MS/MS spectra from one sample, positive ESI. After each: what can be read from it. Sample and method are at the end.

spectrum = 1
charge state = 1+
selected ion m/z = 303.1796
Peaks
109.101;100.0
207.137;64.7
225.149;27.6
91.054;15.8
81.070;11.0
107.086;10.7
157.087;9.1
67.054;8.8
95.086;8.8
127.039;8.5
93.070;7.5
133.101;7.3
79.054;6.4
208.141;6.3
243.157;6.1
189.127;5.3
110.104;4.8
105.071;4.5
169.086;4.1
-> Ion C15H27O6+, likely [M+H]+ of C15H26O6; structure open. Retention 6.5 min.
Fragment ions: 67.054 = C5H7+; 79.054 = C6H7+; 81.070 = C6H9+; 91.054 = C7H7+; 93.070 = C7H9+; 95.086 = C7H11+; 105.071 = C8H9+ (loss of C7H18O6); 107.086 = C8H11+ (loss of C7H16O6); 109.101 = C8H13+ (loss of C7H14O6); 127.039 = C6H7O3+ (loss of C9H20O3); 133.101 = C10H13+ (loss of C5H14O6); 157.087 = C8H13O3+ (loss of C7H14O3); 169.086 = C9H13O3+ (loss of C6H14O3); 189.127 = C13H17O+ (loss of C2H10O5); 207.137 = C13H19O2+ (loss of C2H8O4); 225.149 = C13H21O3+ (loss of C2H6O3); 243.157 = C13H23O4+ (loss of C2H4O2)

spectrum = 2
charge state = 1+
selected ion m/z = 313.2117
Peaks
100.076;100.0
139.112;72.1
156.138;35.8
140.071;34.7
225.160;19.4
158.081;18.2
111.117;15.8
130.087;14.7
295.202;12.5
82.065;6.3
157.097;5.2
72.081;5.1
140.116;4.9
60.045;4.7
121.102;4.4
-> The ion is C16H29N2O4+. Retention 6.6 min.
Fragment ions: 60.045 = C2H6NO+; 72.081 = C4H10N+; 82.065 = C5H8N+; 100.076 = C5H10NO+; 111.117 = C8H15+; 121.102 = C9H13+ (loss of C7H16N2O4); 130.087 = C6H12NO2+ (loss of C10H17NO2); 139.112 = C9H15O+ (loss of C7H14N2O3); 140.071 = C7H10NO2+ (loss of C9H19NO2); 156.138 = C9H18NO+ (loss of C7H11NO3); 157.097 = C7H13N2O2+ (loss of C9H16O2); 158.081 = C7H12NO3+ (loss of C9H17NO); 225.160 = C12H21N2O2+ (loss of C4H8O2); 295.202 = C16H27N2O3+ (loss of H2O)

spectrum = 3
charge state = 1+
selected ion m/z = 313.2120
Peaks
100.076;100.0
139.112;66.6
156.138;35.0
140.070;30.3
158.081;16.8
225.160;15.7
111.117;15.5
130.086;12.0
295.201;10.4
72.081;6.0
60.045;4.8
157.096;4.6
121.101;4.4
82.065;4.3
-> The ion is C16H29N2O4+. Retention 6.6 min.
Fragment ions: 60.045 = C2H6NO+; 72.081 = C4H10N+; 82.065 = C5H8N+; 100.076 = C5H10NO+; 111.117 = C8H15+; 121.101 = C9H13+ (loss of C7H16N2O4); 130.086 = C6H12NO2+ (loss of C10H17NO2); 139.112 = C9H15O+ (loss of C7H14N2O3); 140.070 = C7H10NO2+ (loss of C9H19NO2); 156.138 = C9H18NO+ (loss of C7H11NO3); 157.096 = C7H13N2O2+ (loss of C9H16O2); 158.081 = C7H12NO3+ (loss of C9H17NO); 225.160 = C12H21N2O2+ (loss of C4H8O2); 295.201 = C16H27N2O3+ (loss of H2O)

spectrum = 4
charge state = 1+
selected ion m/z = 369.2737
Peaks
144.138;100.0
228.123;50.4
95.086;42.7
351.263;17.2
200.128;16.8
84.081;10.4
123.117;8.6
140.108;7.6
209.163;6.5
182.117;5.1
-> The ion is C20H37N2O4+. Likely class: Carboxylic acids and derivatives. Retention 6.6 min.
Fragment ions: 84.081 = C5H10N+; 95.086 = C7H11+; 123.117 = C9H15+; 140.108 = C8H14NO+; 144.138 = C8H18NO+; 182.117 = C10H16NO2+ (loss of C10H21NO2); 200.128 = C10H18NO3+ (loss of C10H19NO); 209.163 = C12H21N2O+ (loss of C8H16O3); 228.123 = C11H18NO4+ (loss of C9H19N); 351.263 = C20H35N2O3+ (loss of H2O)

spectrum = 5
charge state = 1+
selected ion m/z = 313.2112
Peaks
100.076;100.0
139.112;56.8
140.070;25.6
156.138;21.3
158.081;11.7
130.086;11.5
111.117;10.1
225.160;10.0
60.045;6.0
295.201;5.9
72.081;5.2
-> The ion is C16H29N2O4+. Retention 6.6 min.
Fragment ions: 60.045 = C2H6NO+; 72.081 = C4H10N+; 100.076 = C5H10NO+; 111.117 = C8H15+; 130.086 = C6H12NO2+ (loss of C10H17NO2); 139.112 = C9H15O+ (loss of C7H14N2O3); 140.070 = C7H10NO2+ (loss of C9H19NO2); 156.138 = C9H18NO+ (loss of C7H11NO3); 158.081 = C7H12NO3+ (loss of C9H17NO); 225.160 = C12H21N2O2+ (loss of C4H8O2); 295.201 = C16H27N2O3+ (loss of H2O)

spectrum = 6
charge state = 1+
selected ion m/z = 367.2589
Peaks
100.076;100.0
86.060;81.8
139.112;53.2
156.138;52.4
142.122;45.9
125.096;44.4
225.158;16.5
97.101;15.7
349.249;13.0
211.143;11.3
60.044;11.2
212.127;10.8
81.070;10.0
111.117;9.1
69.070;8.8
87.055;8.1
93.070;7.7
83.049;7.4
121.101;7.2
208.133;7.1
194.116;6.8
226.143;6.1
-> Best ion formula, uncertain: C20H35N2O4+. Retention 6.7 min.
Fragment ions: 60.044 = C2H6NO+; 69.070 = C5H9+; 81.070 = C6H9+; 83.049 = C5H7O+; 86.060 = C4H8NO+; 87.055 = C3H7N2O+; 93.070 = C7H9+; 97.101 = C7H13+; 100.076 = C5H10NO+; 111.117 = C8H15+; 121.101 = C9H13+; 125.096 = C8H13O+; 139.112 = C9H15O+; 142.122 = C8H16NO+; 156.138 = C9H18NO+; 194.116 = C11H16NO2+ (loss of C9H19NO2); 208.133 = C12H18NO2+ (loss of C8H17NO2); 211.143 = C11H19N2O2+ (loss of C9H16O2); 212.127 = C11H18NO3+ (loss of C9H17NO); 225.158 = C12H21N2O2+ (loss of C8H14O2); 226.143 = C12H20NO3+ (loss of C8H15NO); 349.249 = C20H33N2O3+ (loss of H2O)

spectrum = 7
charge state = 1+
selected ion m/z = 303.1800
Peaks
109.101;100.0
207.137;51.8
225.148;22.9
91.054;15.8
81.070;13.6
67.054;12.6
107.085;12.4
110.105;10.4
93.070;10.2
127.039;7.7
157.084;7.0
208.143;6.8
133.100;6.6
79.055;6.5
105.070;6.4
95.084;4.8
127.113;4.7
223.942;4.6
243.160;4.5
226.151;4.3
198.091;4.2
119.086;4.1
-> Ion C15H27O6+, likely [M+H]+ of C15H26O6; structure open. Retention 6.5 min.
Fragment ions: 67.054 = C5H7+; 79.055 = C6H7+; 81.070 = C6H9+; 91.054 = C7H7+; 93.070 = C7H9+; 95.084 = C7H11+; 105.070 = C8H9+ (loss of C7H18O6); 107.085 = C8H11+ (loss of C7H16O6); 109.101 = C8H13+ (loss of C7H14O6); 119.086 = C9H11+ (loss of C6H16O6); 127.039 = C6H7O3+ (loss of C9H20O3); 127.113 = C8H15O+ (loss of C7H12O5); 133.100 = C10H13+ (loss of C5H14O6); 157.084 = C8H13O3+ (loss of C7H14O3); 207.137 = C13H19O2+ (loss of C2H8O4); 225.148 = C13H21O3+ (loss of C2H6O3); 243.160 = C13H23O4+ (loss of C2H4O2)

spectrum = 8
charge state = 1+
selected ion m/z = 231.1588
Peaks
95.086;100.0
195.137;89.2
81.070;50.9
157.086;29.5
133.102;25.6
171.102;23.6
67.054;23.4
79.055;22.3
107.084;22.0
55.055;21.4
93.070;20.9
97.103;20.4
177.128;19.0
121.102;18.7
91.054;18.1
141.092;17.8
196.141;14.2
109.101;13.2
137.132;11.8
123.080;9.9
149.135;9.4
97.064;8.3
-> Ion C12H23O4+, likely [M+H]+ of C12H22O4; structure open. Retention 6.7 min.
Fragment ions: 55.055 = C4H7+ (loss of C8H16O4); 67.054 = C5H7+ (loss of C7H16O4); 79.055 = C6H7+ (loss of C6H16O4); 81.070 = C6H9+ (loss of C6H14O4); 91.054 = C7H7+ (loss of C5H16O4); 93.070 = C7H9+ (loss of C5H14O4); 95.086 = C7H11+ (loss of C5H12O4); 97.064 = C6H9O+ (loss of C6H14O3); 107.084 = C8H11+ (loss of C4H12O4); 109.101 = C8H13+ (loss of C4H10O4); 121.102 = C9H13+ (loss of C3H10O4); 123.080 = C8H11O+ (loss of C4H12O3); 133.102 = C10H13+ (loss of C2H10O4); 137.132 = C10H17+ (loss of C2H6O4); 141.092 = C8H13O2+ (loss of C4H10O2); 157.086 = C8H13O3+ (loss of C4H10O); 171.102 = C9H15O3+ (loss of C3H8O); 177.128 = C12H17O+ (loss of 3 H2O); 195.137 = C12H19O2+ (loss of 2 H2O)

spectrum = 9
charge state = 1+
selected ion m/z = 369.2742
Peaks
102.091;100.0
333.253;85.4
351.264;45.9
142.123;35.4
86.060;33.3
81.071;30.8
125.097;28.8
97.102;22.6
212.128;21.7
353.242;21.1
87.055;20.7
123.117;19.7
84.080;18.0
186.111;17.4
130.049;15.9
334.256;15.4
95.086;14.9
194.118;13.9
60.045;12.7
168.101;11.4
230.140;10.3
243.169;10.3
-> The ion is C20H37N2O4+. Likely class: Carboxylic acids and derivatives. Retention 6.4 min.
Fragment ions: 60.045 = C2H6NO+; 81.071 = C6H9+; 84.080 = C5H10N+; 86.060 = C4H8NO+; 87.055 = C3H7N2O+; 95.086 = C7H11+; 97.102 = C7H13+; 102.091 = C5H12NO+; 123.117 = C9H15+; 125.097 = C8H13O+; 130.049 = C5H8NO3+; 142.123 = C8H16NO+; 168.101 = C9H14NO2+; 186.111 = C9H16NO3+ (loss of C11H21NO); 194.118 = C11H16NO2+ (loss of C9H21NO2); 212.128 = C11H18NO3+ (loss of C9H19NO); 230.140 = C11H20NO4+ (loss of C9H17N); 243.169 = C12H23N2O3+ (loss of C8H14O); 333.253 = C20H33N2O2+ (loss of 2 H2O); 351.264 = C20H35N2O3+ (loss of H2O); 353.242 = C19H33N2O4+ (loss of CH4)

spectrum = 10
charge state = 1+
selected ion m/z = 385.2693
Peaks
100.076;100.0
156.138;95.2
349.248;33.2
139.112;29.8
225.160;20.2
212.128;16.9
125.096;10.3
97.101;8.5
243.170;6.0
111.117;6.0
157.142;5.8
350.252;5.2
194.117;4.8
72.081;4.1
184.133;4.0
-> The ion is C20H37N2O5+. Retention 6.7 min.
Fragment ions: 72.081 = C4H10N+; 97.101 = C7H13+; 100.076 = C5H10NO+; 111.117 = C8H15+; 125.096 = C8H13O+; 139.112 = C9H15O+; 156.138 = C9H18NO+; 184.133 = C10H18NO2+; 194.117 = C11H16NO2+ (loss of C9H21NO3); 212.128 = C11H18NO3+ (loss of C9H19NO2); 225.160 = C12H21N2O2+ (loss of C8H16O3); 243.170 = C12H23N2O3+ (loss of C8H14O2); 349.248 = C20H33N2O3+ (loss of 2 H2O)

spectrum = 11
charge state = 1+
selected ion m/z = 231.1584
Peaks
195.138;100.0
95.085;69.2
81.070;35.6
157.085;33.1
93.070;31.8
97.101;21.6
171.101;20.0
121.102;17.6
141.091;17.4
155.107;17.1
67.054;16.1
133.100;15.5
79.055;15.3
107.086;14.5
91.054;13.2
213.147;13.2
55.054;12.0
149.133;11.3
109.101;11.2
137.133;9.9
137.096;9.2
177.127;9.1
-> Ion C12H23O4+, likely [M+H]+ of C12H22O4; structure open. Retention 6.8 min.
Fragment ions: 55.054 = C4H7+ (loss of C8H16O4); 67.054 = C5H7+ (loss of C7H16O4); 79.055 = C6H7+ (loss of C6H16O4); 81.070 = C6H9+ (loss of C6H14O4); 91.054 = C7H7+ (loss of C5H16O4); 93.070 = C7H9+ (loss of C5H14O4); 95.085 = C7H11+ (loss of C5H12O4); 97.101 = C7H13+ (loss of C5H10O4); 107.086 = C8H11+ (loss of C4H12O4); 109.101 = C8H13+ (loss of C4H10O4); 121.102 = C9H13+ (loss of C3H10O4); 133.100 = C10H13+ (loss of C2H10O4); 137.096 = C9H13O+ (loss of C3H10O3); 137.133 = C10H17+ (loss of C2H6O4); 141.091 = C8H13O2+ (loss of C4H10O2); 149.133 = C11H17+ (loss of CH6O4); 155.107 = C9H15O2+ (loss of C3H8O2); 157.085 = C8H13O3+ (loss of C4H10O); 171.101 = C9H15O3+ (loss of C3H8O); 177.127 = C12H17O+ (loss of 3 H2O); 195.138 = C12H19O2+ (loss of 2 H2O); 213.147 = C12H21O3+ (loss of H2O)

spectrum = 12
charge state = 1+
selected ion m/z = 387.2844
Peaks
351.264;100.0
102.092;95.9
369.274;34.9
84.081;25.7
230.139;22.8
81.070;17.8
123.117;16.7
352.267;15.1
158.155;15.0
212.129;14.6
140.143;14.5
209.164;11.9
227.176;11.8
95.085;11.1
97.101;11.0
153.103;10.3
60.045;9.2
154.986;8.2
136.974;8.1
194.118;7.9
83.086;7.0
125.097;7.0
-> Ion C20H39N2O5+, likely [M+H]+ of C20H38N2O5; structure open. Likely class: Carboxylic acids and derivatives. Retention 6.6 min.
Fragment ions: 60.045 = C2H6NO+; 81.070 = C6H9+; 83.086 = C6H11+; 84.081 = C5H10N+; 95.085 = C7H11+; 97.101 = C7H13+; 102.092 = C5H12NO+; 123.117 = C9H15+; 125.097 = C8H13O+; 140.143 = C9H18N+; 153.103 = C8H13N2O+; 158.155 = C9H20NO+; 194.118 = C11H16NO2+ (loss of C9H23NO3); 209.164 = C12H21N2O+ (loss of C8H18O4); 212.129 = C11H18NO3+ (loss of C9H21NO2); 227.176 = C12H23N2O2+ (loss of C8H16O3); 230.139 = C11H20NO4+ (loss of C9H19NO); 351.264 = C20H35N2O3+ (loss of 2 H2O); 369.274 = C20H37N2O4+ (loss of H2O)

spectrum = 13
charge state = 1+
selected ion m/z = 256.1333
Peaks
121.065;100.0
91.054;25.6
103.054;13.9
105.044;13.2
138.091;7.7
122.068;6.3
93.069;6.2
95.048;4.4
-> The ion is C16H18NO2+. Retention 6.3 min.
Fragment ions: 91.054 = C7H7+ (loss of C9H11NO2); 93.069 = C7H9+ (loss of C9H9NO2); 95.048 = C6H7O+ (loss of C10H11NO); 103.054 = C8H7+ (loss of C8H11NO2); 121.065 = C8H9O+ (loss of C8H9NO); 138.091 = C8H12NO+ (loss of C8H6O)

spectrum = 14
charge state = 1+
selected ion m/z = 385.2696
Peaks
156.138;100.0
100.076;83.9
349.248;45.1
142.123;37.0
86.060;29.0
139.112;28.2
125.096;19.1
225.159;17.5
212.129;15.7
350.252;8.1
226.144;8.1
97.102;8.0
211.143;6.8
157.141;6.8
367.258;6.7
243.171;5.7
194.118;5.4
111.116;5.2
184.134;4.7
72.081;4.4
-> The ion is C20H37N2O5+. Retention 6.7 min.
Fragment ions: 72.081 = C4H10N+; 86.060 = C4H8NO+; 97.102 = C7H13+; 100.076 = C5H10NO+; 111.116 = C8H15+; 125.096 = C8H13O+; 139.112 = C9H15O+; 142.123 = C8H16NO+; 156.138 = C9H18NO+; 184.134 = C10H18NO2+; 194.118 = C11H16NO2+ (loss of C9H21NO3); 211.143 = C11H19N2O2+ (loss of C9H18O3); 212.129 = C11H18NO3+ (loss of C9H19NO2); 225.159 = C12H21N2O2+ (loss of C8H16O3); 226.144 = C12H20NO3+ (loss of C8H17NO2); 243.171 = C12H23N2O3+ (loss of C8H14O2); 349.248 = C20H33N2O3+ (loss of 2 H2O); 367.258 = C20H35N2O4+ (loss of H2O)

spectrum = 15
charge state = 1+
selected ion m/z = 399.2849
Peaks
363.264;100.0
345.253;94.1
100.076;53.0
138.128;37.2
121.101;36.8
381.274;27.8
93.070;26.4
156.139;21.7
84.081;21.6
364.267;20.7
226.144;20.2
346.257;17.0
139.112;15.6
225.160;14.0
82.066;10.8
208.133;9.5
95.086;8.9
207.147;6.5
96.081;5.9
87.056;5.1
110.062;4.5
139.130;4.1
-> Ion C21H39N2O5+, likely [M+H]+ of C21H38N2O5; structure open. Retention 6.7 min.
Fragment ions: 82.066 = C5H8N+; 84.081 = C5H10N+; 87.056 = C3H7N2O+; 93.070 = C7H9+; 95.086 = C7H11+; 96.081 = C6H10N+; 100.076 = C5H10NO+; 121.101 = C9H13+; 138.128 = C9H16N+; 139.112 = C9H15O+; 156.139 = C9H18NO+; 207.147 = C12H19N2O+ (loss of C9H20O4); 208.133 = C12H18NO2+ (loss of C9H21NO3); 225.160 = C12H21N2O2+ (loss of C9H18O3); 226.144 = C12H20NO3+ (loss of C9H19NO2); 345.253 = C21H33N2O2+ (loss of 3 H2O); 363.264 = C21H35N2O3+ (loss of 2 H2O); 381.274 = C21H37N2O4+ (loss of H2O)

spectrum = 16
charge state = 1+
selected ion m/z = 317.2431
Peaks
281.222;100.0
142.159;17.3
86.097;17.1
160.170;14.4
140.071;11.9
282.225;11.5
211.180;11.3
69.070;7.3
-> Ion C16H33N2O4+, likely [M+H]+ of C16H32N2O4; structure open. Retention 6.8 min.
Fragment ions: 69.070 = C5H9+; 86.097 = C5H12N+; 140.071 = C7H10NO2+ (loss of C9H23NO2); 142.159 = C9H20N+ (loss of C7H13NO4); 160.170 = C9H22NO+ (loss of C7H11NO3); 211.180 = C12H23N2O+ (loss of C4H10O3); 281.222 = C16H29N2O2+ (loss of 2 H2O)

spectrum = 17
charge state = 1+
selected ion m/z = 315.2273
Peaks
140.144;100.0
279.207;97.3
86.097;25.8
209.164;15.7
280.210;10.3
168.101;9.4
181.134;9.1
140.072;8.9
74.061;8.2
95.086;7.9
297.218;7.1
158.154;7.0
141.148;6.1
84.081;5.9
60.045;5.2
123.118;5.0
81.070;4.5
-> Ion C16H31N2O4+, likely [M+H]+ of C16H30N2O4; structure open. Likely class: Carboxylic acids and derivatives. Retention 6.5 min.
Fragment ions: 60.045 = C2H6NO+; 74.061 = C3H8NO+; 81.070 = C6H9+; 84.081 = C5H10N+; 86.097 = C5H12N+; 95.086 = C7H11+; 123.118 = C9H15+ (loss of C7H16N2O4); 140.144 = C9H18N+ (loss of C7H13NO4); 158.154 = C9H20NO+ (loss of C7H11NO3); 168.101 = C9H14NO2+ (loss of C7H17NO2); 181.134 = C10H17N2O+ (loss of C6H14O3); 209.164 = C12H21N2O+ (loss of C4H10O3); 279.207 = C16H27N2O2+ (loss of 2 H2O); 297.218 = C16H29N2O3+ (loss of H2O)

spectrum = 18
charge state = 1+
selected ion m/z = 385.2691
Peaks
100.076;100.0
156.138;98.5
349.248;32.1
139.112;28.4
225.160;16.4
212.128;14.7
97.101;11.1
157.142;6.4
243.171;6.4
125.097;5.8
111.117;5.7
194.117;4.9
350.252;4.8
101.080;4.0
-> The ion is C20H37N2O5+. Retention 6.7 min.
Fragment ions: 97.101 = C7H13+; 100.076 = C5H10NO+; 111.117 = C8H15+; 125.097 = C8H13O+; 139.112 = C9H15O+; 156.138 = C9H18NO+; 194.117 = C11H16NO2+ (loss of C9H21NO3); 212.128 = C11H18NO3+ (loss of C9H19NO2); 225.160 = C12H21N2O2+ (loss of C8H16O3); 243.171 = C12H23N2O3+ (loss of C8H14O2); 349.248 = C20H33N2O3+ (loss of 2 H2O)

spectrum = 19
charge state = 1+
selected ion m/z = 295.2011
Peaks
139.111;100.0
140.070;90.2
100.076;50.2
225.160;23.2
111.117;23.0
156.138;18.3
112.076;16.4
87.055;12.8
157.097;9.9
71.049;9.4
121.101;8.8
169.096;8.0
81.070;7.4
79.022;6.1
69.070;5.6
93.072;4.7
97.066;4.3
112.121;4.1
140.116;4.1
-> The ion is C16H27N2O3+. This ion alone may not settle the call. Retention 6.6 min.
Fragment ions: 69.070 = C5H9+; 71.049 = C4H7O+; 81.070 = C6H9+; 87.055 = C3H7N2O+; 97.066 = C6H9O+ (loss of C10H18N2O2); 100.076 = C5H10NO+ (loss of C11H17NO2); 111.117 = C8H15+ (loss of C8H12N2O3); 112.076 = C6H10NO+ (loss of C10H17NO2); 121.101 = C9H13+ (loss of C7H14N2O3); 139.111 = C9H15O+ (loss of C7H12N2O2); 140.070 = C7H10NO2+ (loss of C9H17NO); 156.138 = C9H18NO+ (loss of C7H9NO2); 157.097 = C7H13N2O2+ (loss of C9H14O); 169.096 = C8H13N2O2+ (loss of C8H14O); 225.160 = C12H21N2O2+ (loss of C4H6O)

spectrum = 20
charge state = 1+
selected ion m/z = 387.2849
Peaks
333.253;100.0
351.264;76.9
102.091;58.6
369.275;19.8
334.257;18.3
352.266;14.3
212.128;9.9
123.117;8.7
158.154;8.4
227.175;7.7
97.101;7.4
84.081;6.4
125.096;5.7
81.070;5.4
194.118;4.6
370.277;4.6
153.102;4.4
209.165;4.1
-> Ion C20H39N2O5+, likely [M+H]+ of C20H38N2O5; structure open. Retention 6.3 min.
Fragment ions: 81.070 = C6H9+; 84.081 = C5H10N+; 97.101 = C7H13+; 102.091 = C5H12NO+; 123.117 = C9H15+; 125.096 = C8H13O+; 153.102 = C8H13N2O+; 158.154 = C9H20NO+; 194.118 = C11H16NO2+ (loss of C9H23NO3); 209.165 = C12H21N2O+ (loss of C8H18O4); 212.128 = C11H18NO3+ (loss of C9H21NO2); 227.175 = C12H23N2O2+ (loss of C8H16O3); 333.253 = C20H33N2O2+ (loss of 3 H2O); 351.264 = C20H35N2O3+ (loss of 2 H2O); 369.275 = C20H37N2O4+ (loss of H2O)

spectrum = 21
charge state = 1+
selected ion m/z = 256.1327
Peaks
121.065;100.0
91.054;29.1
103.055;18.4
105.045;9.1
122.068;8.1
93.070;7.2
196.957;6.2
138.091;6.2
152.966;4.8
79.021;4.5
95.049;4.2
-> The ion is C16H18NO2+. Retention 6.4 min.
Fragment ions: 91.054 = C7H7+ (loss of C9H11NO2); 93.070 = C7H9+ (loss of C9H9NO2); 95.049 = C6H7O+ (loss of C10H11NO); 103.055 = C8H7+ (loss of C8H11NO2); 121.065 = C8H9O+ (loss of C8H9NO); 138.091 = C8H12NO+ (loss of C8H6O)

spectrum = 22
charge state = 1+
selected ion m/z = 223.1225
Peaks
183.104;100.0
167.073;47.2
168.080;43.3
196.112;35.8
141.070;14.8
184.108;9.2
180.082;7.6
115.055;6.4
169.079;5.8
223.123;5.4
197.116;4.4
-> Ion C15H15N2+, likely [M+H]+ of C15H14N2; structure open. Retention 6.8 min.
Fragment ions: 115.055 = C9H7+ (loss of C6H8N2); 141.070 = C11H9+ (loss of C4H6N2); 168.080 = C12H10N+ (loss of C3H5N); 180.082 = C13H10N+ (loss of C2H5N); 196.112 = C14H14N+ (loss of HCN); 223.123 = C15H15N2+ (precursor)

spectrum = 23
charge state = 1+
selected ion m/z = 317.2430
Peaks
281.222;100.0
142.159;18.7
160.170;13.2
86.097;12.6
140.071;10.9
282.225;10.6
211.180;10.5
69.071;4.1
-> Ion C16H33N2O4+, likely [M+H]+ of C16H32N2O4; structure open. Likely class: Carboxylic acids and derivatives. Retention 6.8 min.
Fragment ions: 69.071 = C5H9+; 86.097 = C5H12N+; 140.071 = C7H10NO2+ (loss of C9H23NO2); 142.159 = C9H20N+ (loss of C7H13NO4); 160.170 = C9H22NO+ (loss of C7H11NO3); 211.180 = C12H23N2O+ (loss of C4H10O3); 281.222 = C16H29N2O2+ (loss of 2 H2O)

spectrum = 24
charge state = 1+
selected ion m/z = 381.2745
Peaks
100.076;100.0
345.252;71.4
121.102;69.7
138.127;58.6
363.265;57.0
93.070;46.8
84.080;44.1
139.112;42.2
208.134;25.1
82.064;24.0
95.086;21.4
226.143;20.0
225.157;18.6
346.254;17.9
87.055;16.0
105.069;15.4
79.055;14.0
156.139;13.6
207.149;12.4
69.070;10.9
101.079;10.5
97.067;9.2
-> The ion is C21H37N2O4+. Retention 6.7 min.
Fragment ions: 69.070 = C5H9+; 79.055 = C6H7+; 82.064 = C5H8N+; 84.080 = C5H10N+; 87.055 = C3H7N2O+; 93.070 = C7H9+; 95.086 = C7H11+; 100.076 = C5H10NO+; 105.069 = C8H9+; 121.102 = C9H13+; 138.127 = C9H16N+; 139.112 = C9H15O+; 156.139 = C9H18NO+; 207.149 = C12H19N2O+ (loss of C9H18O3); 208.134 = C12H18NO2+ (loss of C9H19NO2); 226.143 = C12H20NO3+ (loss of C9H17NO); 345.252 = C21H33N2O2+ (loss of 2 H2O); 363.265 = C21H35N2O3+ (loss of H2O)

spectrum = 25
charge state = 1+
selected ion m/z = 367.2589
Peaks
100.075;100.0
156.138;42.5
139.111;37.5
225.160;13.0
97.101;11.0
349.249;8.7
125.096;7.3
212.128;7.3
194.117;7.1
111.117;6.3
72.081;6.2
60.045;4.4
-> Best ion formula, uncertain: C20H35N2O4+. Retention 6.7 min.
Fragment ions: 60.045 = C2H6NO+; 72.081 = C4H10N+; 97.101 = C7H13+; 100.075 = C5H10NO+; 111.117 = C8H15+; 125.096 = C8H13O+; 139.111 = C9H15O+; 156.138 = C9H18NO+; 194.117 = C11H16NO2+ (loss of C9H19NO2); 212.128 = C11H18NO3+ (loss of C9H17NO); 225.160 = C12H21N2O2+ (loss of C8H14O2); 349.249 = C20H33N2O3+ (loss of H2O)

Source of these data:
Species: Streptomyces coelicolor
Mass spectrometer: ESI-qQTOF Impact II
Preparation in this study: Ethyl acetate extraction of 100 ml cultures, resuspended in DMSO; UPLC BEH C18 with water/acetonitrile gradient, Bruker Impact II qTOF, positive mode, data-dependent MS/MS.
This injection: genotype: heterologous expression of epn/tmc cluster; extract: ethyl acetate crude extract; method: positive mode LC-MS/MS; strain: M1146-epn/tmc; medium: A1 medium
Title: Streptomyces sp. BRA-346 HeterologousExpression
Repository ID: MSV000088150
